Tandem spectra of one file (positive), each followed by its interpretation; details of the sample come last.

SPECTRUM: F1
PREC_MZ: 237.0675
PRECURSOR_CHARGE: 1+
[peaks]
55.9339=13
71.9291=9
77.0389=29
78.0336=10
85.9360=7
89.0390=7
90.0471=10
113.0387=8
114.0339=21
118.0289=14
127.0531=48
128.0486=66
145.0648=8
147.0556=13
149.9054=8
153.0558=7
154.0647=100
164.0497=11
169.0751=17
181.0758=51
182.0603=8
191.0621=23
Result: The ion is C14H9N2O2+. Confidence 1.00. Observed at 4.5 min.
Peak formulas, by exact mass: 77.0389 C6H5+ | 78.0336 C5H4N+ | 89.0390 C7H5+ | 113.0387 C9H5+ | 118.0289 C7H4NO+ | 127.0531 C10H7+ | 128.0486 C9H6N+ | 154.0647 C11H8N+ loss of C3HNO2 | 181.0758 C12H9N2+ loss of C2O2 | 182.0603 C12H8NO+ loss of C2HNO

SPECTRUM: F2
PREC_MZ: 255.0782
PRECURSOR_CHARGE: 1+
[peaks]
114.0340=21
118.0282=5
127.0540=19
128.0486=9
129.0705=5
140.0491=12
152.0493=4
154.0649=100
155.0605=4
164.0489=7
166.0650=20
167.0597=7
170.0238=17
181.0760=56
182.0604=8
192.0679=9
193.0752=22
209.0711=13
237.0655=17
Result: Level 3: related to the [M+H]+ ion of methyl 1-oxo-4-(1H-pyrrol-2-yl)-2H-isoquinoline-3-carboxylate, COC(=O)c1[nH]c(=O)c2ccccc2c1-c1ccc[nH]1, with -CH2 (-14.0157 Da). Likely C14H10N2O3, observed as [M+H]+. Likely change: one CH2 fewer (demethylated form or lower homolog). Observed at 4.5 min.
Peak formulas, by exact mass: 118.0282 C7H4NO+ | 127.0540 C10H7+ | 128.0486 C9H6N+ | 140.0491 C10H6N+ | 152.0493 C11H6N+ | 154.0649 C11H8N+ | 155.0605 C10H7N2+ | 166.0650 C12H8N+ loss of C2H3NO3 | 167.0597 C11H7N2+ loss of C3H4O3 | 181.0760 C12H9N2+ loss of C2H2O3 | 193.0752 C13H9N2+ loss of CH2O3 | 209.0711 C13H9N2O+ loss of CH2O2 | 237.0655 C14H9N2O2+ loss of H2O

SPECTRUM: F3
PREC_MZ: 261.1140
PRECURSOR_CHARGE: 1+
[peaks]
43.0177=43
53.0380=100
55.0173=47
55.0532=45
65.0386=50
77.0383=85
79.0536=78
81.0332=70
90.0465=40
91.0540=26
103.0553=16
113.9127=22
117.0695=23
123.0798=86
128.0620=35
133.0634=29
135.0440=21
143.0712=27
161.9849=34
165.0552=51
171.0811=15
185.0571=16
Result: The ion is C15H17O4+. May be an in-source fragment. Confidence 1.00. Observed at 4.5 min.
Peak formulas, by exact mass: 43.0177 C2H3O+ | 53.0380 C4H5+ | 55.0173 C3H3O+ | 55.0532 C4H7+ | 65.0386 C5H5+ | 77.0383 C6H5+ | 79.0536 C6H7+ | 81.0332 C5H5O+ | 90.0465 C7H6+• | 91.0540 C7H7+ | 117.0695 C9H9+ | 123.0798 C8H11O+ | 128.0620 C10H8+• | 133.0634 C9H9O+ | 135.0440 C8H7O2+ | 165.0552 C9H9O3+ loss of C6H8O | 171.0811 C12H11O+ loss of C3H6O3

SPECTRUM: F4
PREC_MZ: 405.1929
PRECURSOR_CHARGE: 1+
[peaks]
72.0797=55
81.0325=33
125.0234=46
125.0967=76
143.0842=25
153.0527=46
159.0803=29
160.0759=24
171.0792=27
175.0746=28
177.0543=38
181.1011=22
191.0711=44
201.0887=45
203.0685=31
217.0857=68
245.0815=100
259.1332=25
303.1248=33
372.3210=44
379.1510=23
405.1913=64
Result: Likely formula C22H28O7 ([M+H]+, ion C22H29O7+). Confidence 0.95. Observed at 4.5 min.
Ranked candidates for C22H28O7 [M+H]+: Varioxiranol L, CCC1OC2OC(C=CC=CC=Cc3cc(OC)cc(=O)o3)C(O)C2(C)C1(C)O (0.31) | CCC1OC2OC(C=CC=CC=Cc3oc(=O)cc(O)c3C)C(O)C2(C)C1(C)O (in silico) (0.12) | something else (0.57)
Peak formulas, by exact mass: 81.0325 C5H5O+ | 125.0234 C6H5O3+ | 125.0967 C8H13O+ | 143.0842 C11H11+ | 159.0803 C11H11O+ | 171.0792 C12H11O+ | 175.0746 C11H11O2+ | 177.0543 C10H9O3+ | 181.1011 C14H13+ | 191.0711 C11H11O3+ | 203.0685 C12H11O3+ | 217.0857 C13H13O3+ | 245.0815 C14H13O4+ | 259.1332 C16H19O3+ | 405.1913 precursor

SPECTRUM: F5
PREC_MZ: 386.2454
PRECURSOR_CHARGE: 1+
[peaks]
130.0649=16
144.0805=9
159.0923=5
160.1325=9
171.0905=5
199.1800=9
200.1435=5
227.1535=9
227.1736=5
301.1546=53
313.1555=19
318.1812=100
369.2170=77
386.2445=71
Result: Likely formula C22H31N3O3 ([M+H]+, ion C22H32N3O3+). Class: Carboxylic acids and derivatives. Confidence 0.94. Observed at 4.6 min.
Peak formulas, by exact mass: 130.0649 C9H8N+ | 144.0805 C10H10N+ | 159.0923 C10H11N2+ | 160.1325 C8H18NO2+ | 171.0905 C11H11N2+ | 199.1800 C11H23N2O+ | 200.1435 C14H18N+ | 227.1535 C15H19N2+ | 227.1736 C12H23N2O2+ | 301.1546 C17H21N2O3+ loss of C5H11N | 313.1555 C18H21N2O3+ loss of C4H11N | 318.1812 C17H24N3O3+ loss of C5H8 | 369.2170 C22H29N2O3+ loss of NH3 | 386.2445 precursor

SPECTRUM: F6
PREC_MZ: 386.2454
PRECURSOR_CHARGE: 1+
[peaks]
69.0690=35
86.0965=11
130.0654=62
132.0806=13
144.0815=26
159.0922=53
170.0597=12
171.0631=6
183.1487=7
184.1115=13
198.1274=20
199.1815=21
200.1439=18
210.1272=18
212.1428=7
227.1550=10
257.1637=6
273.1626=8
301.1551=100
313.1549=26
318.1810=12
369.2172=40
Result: Likely formula C22H31N3O3 ([M+H]+, ion C22H32N3O3+). Class: Carboxylic acids and derivatives. Confidence 0.98. Observed at 4.6 min.
Peak formulas, by exact mass: 69.0690 C5H9+ | 86.0965 C5H12N+ | 130.0654 C9H8N+ | 132.0806 C9H10N+ | 159.0922 C10H11N2+ | 170.0597 C11H8NO+ | 183.1487 C10H19N2O+ | 184.1115 C13H14N+ | 198.1274 C14H16N+ | 200.1439 C14H18N+ | 210.1272 C15H16N+ | 212.1428 C15H18N+ | 227.1550 C15H19N2+ | 257.1637 C16H21N2O+ | 273.1626 C21H21+ | 301.1551 C17H21N2O3+ loss of C5H11N | 313.1549 C18H21N2O3+ loss of C4H11N | 318.1810 C17H24N3O3+ loss of C5H8 | 369.2172 C22H29N2O3+ loss of NH3

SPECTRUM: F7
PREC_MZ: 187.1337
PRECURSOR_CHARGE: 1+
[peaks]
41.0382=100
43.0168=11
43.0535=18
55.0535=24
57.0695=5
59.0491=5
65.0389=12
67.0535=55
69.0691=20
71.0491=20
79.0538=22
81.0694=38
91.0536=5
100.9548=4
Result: Likely formula C10H18O3 ([M+H]+, ion C10H19O3+). Confidence 0.93. Observed at 4.6 min.
Peak formulas, by exact mass: 41.0382 C3H5+ | 43.0168 C2H3O+ | 43.0535 C3H7+ | 55.0535 C4H7+ | 57.0695 C4H9+ | 59.0491 C3H7O+ | 65.0389 C5H5+ | 67.0535 C5H7+ | 69.0691 C5H9+ | 71.0491 C4H7O+ | 79.0538 C6H7+ | 81.0694 C6H9+ | 91.0536 C7H7+ loss of C3H12O3

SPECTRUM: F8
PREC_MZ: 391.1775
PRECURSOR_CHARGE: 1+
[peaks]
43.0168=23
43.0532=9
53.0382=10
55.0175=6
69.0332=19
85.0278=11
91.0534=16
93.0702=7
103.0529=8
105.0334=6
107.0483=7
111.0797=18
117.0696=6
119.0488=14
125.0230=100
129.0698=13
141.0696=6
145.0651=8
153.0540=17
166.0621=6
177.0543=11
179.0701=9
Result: Likely formula C21H26O7 ([M+H]+, ion C21H27O7+). Confidence 0.99. Observed at 4.6 min.
Ranked candidates for C21H26O7 [M+H]+: COc1cc(C=CC=CC=CC2OC3OC(C)C(C)(O)C3(C)C2O)oc(=O)c1 (in silico) (0.09) | Cc1c(O)cc(=O)oc1C=CC=CC=CC1OC2OC(C)C(C)(O)C2(C)C1O (in silico) (0.04) | something else (0.87)
Peak formulas, by exact mass: 43.0168 C2H3O+ | 43.0532 C3H7+ | 53.0382 C4H5+ | 55.0175 C3H3O+ | 69.0332 C4H5O+ | 85.0278 C4H5O2+ | 91.0534 C7H7+ | 93.0702 C7H9+ | 103.0529 C8H7+ | 105.0334 C7H5O+ | 107.0483 C7H7O+ | 111.0797 C7H11O+ | 117.0696 C9H9+ | 119.0488 C8H7O+ | 125.0230 C6H5O3+ | 129.0698 C10H9+ | 141.0696 C11H9+ | 145.0651 C10H9O+ | 153.0540 C8H9O3+ | 177.0543 C10H9O3+ | 179.0701 C10H11O3+

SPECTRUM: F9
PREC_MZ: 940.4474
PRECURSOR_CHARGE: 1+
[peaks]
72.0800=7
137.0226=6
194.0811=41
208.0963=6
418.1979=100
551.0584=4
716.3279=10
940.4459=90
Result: Unknown. Observed at 4.6 min.

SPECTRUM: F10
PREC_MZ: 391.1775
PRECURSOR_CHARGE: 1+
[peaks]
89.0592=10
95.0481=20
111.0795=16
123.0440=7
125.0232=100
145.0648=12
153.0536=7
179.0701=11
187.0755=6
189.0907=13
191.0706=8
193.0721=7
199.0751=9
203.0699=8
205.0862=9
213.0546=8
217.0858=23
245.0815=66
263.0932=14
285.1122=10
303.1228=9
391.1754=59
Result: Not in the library, but it fragments like Asteltoxin C (COc1cc(=O)oc(C=CC=CC=CC2OC3OC(C)C(C)(O)C3(C)C2O)c1C) offset by -14.0157 = -CH2. Ion C21H27O7+, neutral C21H26O7. Reads as one CH2 fewer (demethylated form or lower homolog). The formula is firmer than the structure. Observed at 4.7 min.
Peak formulas, by exact mass: 89.0592 C4H9O2+ | 95.0481 C6H7O+ | 111.0795 C7H11O+ | 125.0232 C6H5O3+ | 145.0648 C10H9O+ | 153.0536 C8H9O3+ | 179.0701 C10H11O3+ | 187.0755 C12H11O2+ | 189.0907 C12H13O2+ | 191.0706 C11H11O3+ | 199.0751 C13H11O2+ | 203.0699 C12H11O3+ | 205.0862 C12H13O3+ | 213.0546 C13H9O3+ | 217.0858 C13H13O3+ | 245.0815 C14H13O4+ | 285.1122 C17H17O4+ | 303.1228 C17H19O5+ loss of C4H8O2 | 391.1754 precursor

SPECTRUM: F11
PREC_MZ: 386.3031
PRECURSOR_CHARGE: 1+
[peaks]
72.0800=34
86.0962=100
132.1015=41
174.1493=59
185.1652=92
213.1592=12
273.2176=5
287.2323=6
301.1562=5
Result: Likely formula C20H39N3O4 ([M+H]+, ion C20H40N3O4+). Confidence 0.97. Observed at 4.7 min.
Peak formulas, by exact mass: 72.0800 C4H10N+ | 86.0962 C5H12N+ | 132.1015 C6H14NO2+ | 174.1493 C9H20NO2+ | 185.1652 C10H21N2O+ | 213.1592 C11H21N2O2+ | 273.2176 C14H29N2O3+ | 287.2323 C15H31N2O3+ loss of C5H9NO

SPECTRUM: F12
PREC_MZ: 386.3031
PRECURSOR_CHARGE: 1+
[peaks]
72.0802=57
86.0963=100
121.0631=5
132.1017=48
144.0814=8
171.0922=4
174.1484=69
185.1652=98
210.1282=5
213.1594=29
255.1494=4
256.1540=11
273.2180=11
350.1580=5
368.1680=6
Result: Likely formula C20H39N3O4 ([M+H]+, ion C20H40N3O4+). Confidence 0.96. Observed at 4.7 min.
Peak formulas, by exact mass: 72.0802 C4H10N+ | 86.0963 C5H12N+ | 132.1017 C6H14NO2+ | 144.0814 C10H10N+ | 171.0922 C11H11N2+ | 174.1484 C9H20NO2+ | 185.1652 C10H21N2O+ | 210.1282 C15H16N+ | 213.1594 C11H21N2O2+ | 256.1540 C13H22NO4+ | 273.2180 C14H29N2O3+

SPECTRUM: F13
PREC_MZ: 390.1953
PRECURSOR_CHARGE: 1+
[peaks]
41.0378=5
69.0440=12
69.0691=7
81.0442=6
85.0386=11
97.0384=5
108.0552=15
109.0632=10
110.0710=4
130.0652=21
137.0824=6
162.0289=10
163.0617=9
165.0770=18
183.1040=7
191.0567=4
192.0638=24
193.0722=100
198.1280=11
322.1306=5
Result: Neutral formula C22H23N5O2 ([M+H]+); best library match Roquefortine C, SMILES C=CC(C)(C)C12CC3C(=O)NC(=Cc4c[nH]cn4)C(=O)N3C1Nc1ccccc12. Alternative with the same formula: C=CC(C)(C)C12Cc3c(O)nc(Cc4c[nH]cn4)c(=O)n3C1Nc1ccccc12. Compound class: Indoles and derivatives. Observed at 4.7 min.
Peak formulas, by exact mass: 69.0440 C3H5N2+ | 69.0691 C5H9+ | 81.0442 C4H5N2+ | 85.0386 C3H5N2O+ | 97.0384 C4H5N2O+ | 108.0552 C5H6N3+ | 109.0632 C5H7N3+• | 110.0710 C5H8N3+ | 130.0652 C9H8N+ | 137.0824 C6H9N4+ | 162.0289 C7H4N3O2+ | 163.0617 C7H7N4O+ | 165.0770 C7H9N4O+ | 191.0567 C8H7N4O2+ | 192.0638 C8H8N4O2+• | 193.0722 C8H9N4O2+ | 198.1280 C14H16N+ | 322.1306 C17H16N5O2+ loss of C5H8

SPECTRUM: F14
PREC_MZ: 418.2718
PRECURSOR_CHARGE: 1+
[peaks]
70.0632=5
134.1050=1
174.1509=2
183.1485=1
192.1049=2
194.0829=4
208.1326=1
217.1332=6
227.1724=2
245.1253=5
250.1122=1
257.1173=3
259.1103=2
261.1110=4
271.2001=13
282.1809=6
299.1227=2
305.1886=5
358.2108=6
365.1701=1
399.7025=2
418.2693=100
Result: Not annotated. Observed at 4.8 min.

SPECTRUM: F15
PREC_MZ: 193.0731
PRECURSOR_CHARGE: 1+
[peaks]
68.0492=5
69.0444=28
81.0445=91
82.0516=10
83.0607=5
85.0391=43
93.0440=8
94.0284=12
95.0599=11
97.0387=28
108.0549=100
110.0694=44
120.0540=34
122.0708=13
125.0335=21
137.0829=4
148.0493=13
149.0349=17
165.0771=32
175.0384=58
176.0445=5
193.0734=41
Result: The ion is C8H9N4O2+. May be an in-source fragment. Confidence 1.00. Observed at 4.8 min.
Peak formulas, by exact mass: 68.0492 C4H6N+ | 69.0444 C3H5N2+ | 81.0445 C4H5N2+ | 83.0607 C4H7N2+ | 85.0391 C3H5N2O+ | 93.0440 C5H5N2+ | 94.0284 C5H4NO+ loss of C3H5N3O | 95.0599 C5H7N2+ loss of C3H2N2O2 | 97.0387 C4H5N2O+ loss of C4H4N2O | 108.0549 C5H6N3+ loss of C3H3NO2 | 122.0708 C6H8N3+ loss of C2HNO2 | 125.0335 C5H5N2O2+ loss of C3H4N2 | 137.0829 C6H9N4+ loss of C2O2 | 148.0493 C7H6N3O+ loss of CH3NO | 149.0349 C7H5N2O2+ loss of CH4N2 | 165.0771 C7H9N4O+ loss of CO | 193.0734 precursor

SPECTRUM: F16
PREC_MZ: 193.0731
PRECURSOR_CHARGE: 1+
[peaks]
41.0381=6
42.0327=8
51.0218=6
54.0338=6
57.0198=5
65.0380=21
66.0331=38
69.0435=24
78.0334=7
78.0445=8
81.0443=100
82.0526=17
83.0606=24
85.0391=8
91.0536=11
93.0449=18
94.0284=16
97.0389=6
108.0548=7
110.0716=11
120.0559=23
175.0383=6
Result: The ion is C8H9N4O2+. May be an in-source fragment. Confidence 1.00. Observed at 4.8 min.
Peak formulas, by exact mass: 41.0381 C3H5+ | 42.0327 C2H4N+ | 51.0218 C4H3+ | 54.0338 C3H4N+ | 65.0380 C5H5+ | 66.0331 C4H4N+ | 69.0435 C3H5N2+ | 78.0334 C5H4N+ | 81.0443 C4H5N2+ | 83.0606 C4H7N2+ | 85.0391 C3H5N2O+ | 93.0449 C5H5N2+ | 94.0284 C5H4NO+ loss of C3H5N3O | 97.0389 C4H5N2O+ loss of C4H4N2O | 108.0548 C5H6N3+ loss of C3H3NO2 | 110.0716 C5H8N3+ loss of C3HNO2 | 120.0559 C6H6N3+ loss of C2H3NO2

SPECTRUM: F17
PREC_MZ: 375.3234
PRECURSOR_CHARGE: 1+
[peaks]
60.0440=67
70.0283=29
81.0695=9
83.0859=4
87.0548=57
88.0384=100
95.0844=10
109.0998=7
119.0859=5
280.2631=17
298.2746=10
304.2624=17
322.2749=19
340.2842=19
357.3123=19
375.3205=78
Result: Likely formula C20H42N2O4 ([M+H]+, ion C20H43N2O4+). Confidence 0.95. Observed at 4.8 min.
Peak formulas, by exact mass: 60.0440 C2H6NO+ | 70.0283 C3H4NO+ | 81.0695 C6H9+ | 83.0859 C6H11+ | 87.0548 C3H7N2O+ | 88.0384 C3H6NO2+ | 95.0844 C7H11+ | 109.0998 C8H13+ | 119.0859 C9H11+ | 280.2631 C18H34NO+ loss of C2H9NO3 | 298.2746 C18H36NO2+ loss of C2H7NO2 | 304.2624 C20H34NO+ loss of H9NO3 | 322.2749 C20H36NO2+ loss of 2 H2O + NH3 | 340.2842 C20H38NO3+ loss of H2O + NH3 | 357.3123 C20H41N2O3+ loss of H2O | 375.3205 precursor

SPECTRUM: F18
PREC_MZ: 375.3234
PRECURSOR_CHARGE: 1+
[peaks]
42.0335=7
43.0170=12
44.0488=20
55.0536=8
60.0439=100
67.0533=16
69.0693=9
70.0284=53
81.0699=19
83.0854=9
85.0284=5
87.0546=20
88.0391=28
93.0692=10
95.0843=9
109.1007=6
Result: Likely formula C20H42N2O4 ([M+H]+, ion C20H43N2O4+). Confidence 0.92. Observed at 4.8 min.
Peak formulas, by exact mass: 42.0335 C2H4N+ | 43.0170 C2H3O+ | 44.0488 C2H6N+ | 55.0536 C4H7+ | 60.0439 C2H6NO+ | 67.0533 C5H7+ | 69.0693 C5H9+ | 70.0284 C3H4NO+ | 81.0699 C6H9+ | 83.0854 C6H11+ | 85.0284 C4H5O2+ | 87.0546 C3H7N2O+ | 88.0391 C3H6NO2+ | 93.0692 C7H9+ | 95.0843 C7H11+ | 109.1007 C8H13+

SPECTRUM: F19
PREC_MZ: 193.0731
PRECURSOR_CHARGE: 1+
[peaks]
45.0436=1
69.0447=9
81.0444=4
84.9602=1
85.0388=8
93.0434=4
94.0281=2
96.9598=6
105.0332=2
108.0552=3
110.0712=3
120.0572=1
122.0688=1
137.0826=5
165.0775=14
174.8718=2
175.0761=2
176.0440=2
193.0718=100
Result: The ion is C8H9N4O2+. Confidence 0.95. Observed at 4.8 min.
Peak formulas, by exact mass: 69.0447 C3H5N2+ | 81.0444 C4H5N2+ | 85.0388 C3H5N2O+ | 93.0434 C5H5N2+ | 94.0281 C5H4NO+ loss of C3H5N3O | 108.0552 C5H6N3+ loss of C3H3NO2 | 110.0712 C5H8N3+ loss of C3HNO2 | 137.0826 C6H9N4+ loss of C2O2 | 165.0775 C7H9N4O+ loss of CO | 176.0440 C8H6N3O2+ loss of NH3 | 193.0718 precursor

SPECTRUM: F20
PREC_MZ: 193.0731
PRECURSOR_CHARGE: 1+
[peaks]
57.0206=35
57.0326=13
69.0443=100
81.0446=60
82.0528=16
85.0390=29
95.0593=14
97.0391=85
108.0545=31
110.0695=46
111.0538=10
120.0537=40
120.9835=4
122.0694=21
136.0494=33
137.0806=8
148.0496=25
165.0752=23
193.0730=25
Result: The ion is C8H9N4O2+. Confidence 1.00. Observed at 4.8 min.
Peak formulas, by exact mass: 57.0326 C3H5O+ | 69.0443 C3H5N2+ | 81.0446 C4H5N2+ | 85.0390 C3H5N2O+ | 95.0593 C5H7N2+ loss of C3H2N2O2 | 97.0391 C4H5N2O+ loss of C4H4N2O | 108.0545 C5H6N3+ loss of C3H3NO2 | 111.0538 C5H7N2O+ loss of C3H2N2O | 136.0494 C6H6N3O+ loss of C2H3NO | 137.0806 C6H9N4+ loss of C2O2 | 148.0496 C7H6N3O+ loss of CH3NO | 193.0730 precursor

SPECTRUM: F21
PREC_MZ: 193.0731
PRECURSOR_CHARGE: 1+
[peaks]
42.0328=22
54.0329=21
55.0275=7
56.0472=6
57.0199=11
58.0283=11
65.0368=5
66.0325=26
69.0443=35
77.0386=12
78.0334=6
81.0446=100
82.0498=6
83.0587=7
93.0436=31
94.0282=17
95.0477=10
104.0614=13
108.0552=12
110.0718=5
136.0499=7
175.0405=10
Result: The ion is C8H9N4O2+. May be an in-source fragment. Confidence 1.00. Observed at 4.8 min.
Peak formulas, by exact mass: 42.0328 C2H4N+ | 54.0329 C3H4N+ | 58.0283 C2H4NO+ | 66.0325 C4H4N+ | 69.0443 C3H5N2+ | 77.0386 C6H5+ | 78.0334 C5H4N+ | 81.0446 C4H5N2+ | 93.0436 C5H5N2+ | 94.0282 C5H4NO+ loss of C3H5N3O | 108.0552 C5H6N3+ loss of C3H3NO2 | 110.0718 C5H8N3+ loss of C3HNO2 | 136.0499 C6H6N3O+ loss of C2H3NO

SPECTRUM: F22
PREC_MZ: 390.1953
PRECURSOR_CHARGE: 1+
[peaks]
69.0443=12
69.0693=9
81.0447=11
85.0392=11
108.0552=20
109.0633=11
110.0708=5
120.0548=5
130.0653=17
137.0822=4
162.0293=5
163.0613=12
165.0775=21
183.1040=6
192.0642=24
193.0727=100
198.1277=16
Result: [M+H]+ of Roquefortine C (C22H23N5O2); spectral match. C=CC(C)(C)C12CC3C(=O)NC(=Cc4c[nH]cn4)C(=O)N3C1Nc1ccccc12 The isomer C=CC(C)(C)C12Cc3c(O)nc(Cc4c[nH]cn4)c(=O)n3C1Nc1ccccc12 fits about as well. (Organoheterocyclic compounds / Indoles and derivatives). Observed at 4.8 min.
Peak formulas, by exact mass: 69.0443 C3H5N2+ | 69.0693 C5H9+ | 81.0447 C4H5N2+ | 85.0392 C3H5N2O+ | 108.0552 C5H6N3+ | 110.0708 C5H8N3+ | 120.0548 C6H6N3+ | 130.0653 C9H8N+ | 137.0822 C6H9N4+ | 162.0293 C7H4N3O2+ | 163.0613 C7H7N4O+ | 165.0775 C7H9N4O+ | 192.0642 C8H8N4O2+• | 193.0727 C8H9N4O2+ | 198.1277 C14H16N+

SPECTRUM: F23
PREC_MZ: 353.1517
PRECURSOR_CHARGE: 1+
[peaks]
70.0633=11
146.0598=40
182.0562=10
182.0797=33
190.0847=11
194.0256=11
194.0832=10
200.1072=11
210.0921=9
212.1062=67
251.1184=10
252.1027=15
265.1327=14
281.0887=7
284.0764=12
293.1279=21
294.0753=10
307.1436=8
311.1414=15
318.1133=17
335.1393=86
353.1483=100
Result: Likely formula C20H20N2O4 ([M+H]+, ion C20H21N2O4+). Confidence 0.91. Observed at 4.9 min.
Ranked candidates for C20H20N2O4 [M+H]+: CC(=O)C1=C(O)C2C3C4C(=O)Nc5cccc(c54)CC3C(C)(C)N2C1=O (in silico) (0.10) | CC(=O)C1=C(O)C2C3c4c[nH]c5cc(O)cc(c45)CC3C(C)(C)N2C1=O (in silico) (0.07) | something else (0.83)
Peak formulas, by exact mass: 146.0598 C9H8NO+ | 182.0562 C9H10O4+• | 182.0797 C9H12NO3+ | 190.0847 C11H12NO2+ | 194.0832 C13H10N2+• | 200.1072 C13H14NO+ | 210.0921 C14H12NO+ | 212.1062 C14H14NO+ | 251.1184 C16H15N2O+ | 252.1027 C16H14NO2+ | 265.1327 C17H17N2O+ loss of C3H4O3 | 284.0764 C15H12N2O4+• | 293.1279 C18H17N2O2+ loss of C2H4O2 | 294.0753 C17H12NO4+ loss of C3H9N | 307.1436 C19H19N2O2+ loss of CH2O2 | 318.1133 C20H16NO3+ loss of H2O + NH3 | 335.1393 C20H19N2O3+ loss of H2O | 353.1483 precursor

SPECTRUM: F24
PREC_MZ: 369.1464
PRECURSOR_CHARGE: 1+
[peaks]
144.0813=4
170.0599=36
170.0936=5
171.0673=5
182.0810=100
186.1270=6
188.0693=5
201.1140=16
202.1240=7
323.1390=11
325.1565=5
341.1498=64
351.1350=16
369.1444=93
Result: Likely formula C20H20N2O5 ([M+H]+, ion C20H21N2O5+). Confidence 0.96. Observed at 4.9 min.
Peak formulas, by exact mass: 144.0813 C10H10N+ | 170.0599 C11H8NO+ | 182.0810 C9H12NO3+ | 186.1270 C13H16N+ | 188.0693 C11H10NO2+ | 201.1140 C13H15NO+• | 323.1390 C19H19N2O3+ loss of CH2O2 | 341.1498 C19H21N2O4+ loss of CO | 351.1350 C20H19N2O4+ loss of H2O | 369.1444 precursor

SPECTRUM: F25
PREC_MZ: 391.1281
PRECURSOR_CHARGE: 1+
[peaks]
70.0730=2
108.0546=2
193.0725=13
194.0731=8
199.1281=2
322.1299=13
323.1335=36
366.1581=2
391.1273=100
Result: Likely formula C20H20N2O5 ([M+Na]+, ion C20H20N2NaO5+). This ion alone may not settle the call. Confidence 0.91. Observed at 4.9 min.
Peak formulas, by exact mass: 193.0725 C11H10N2Na+ | 194.0731 C14H10O+• | 391.1273 precursor

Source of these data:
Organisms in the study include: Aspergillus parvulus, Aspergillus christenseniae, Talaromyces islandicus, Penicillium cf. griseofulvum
Instrument: 6545 Q-TOF LC/MS
Project: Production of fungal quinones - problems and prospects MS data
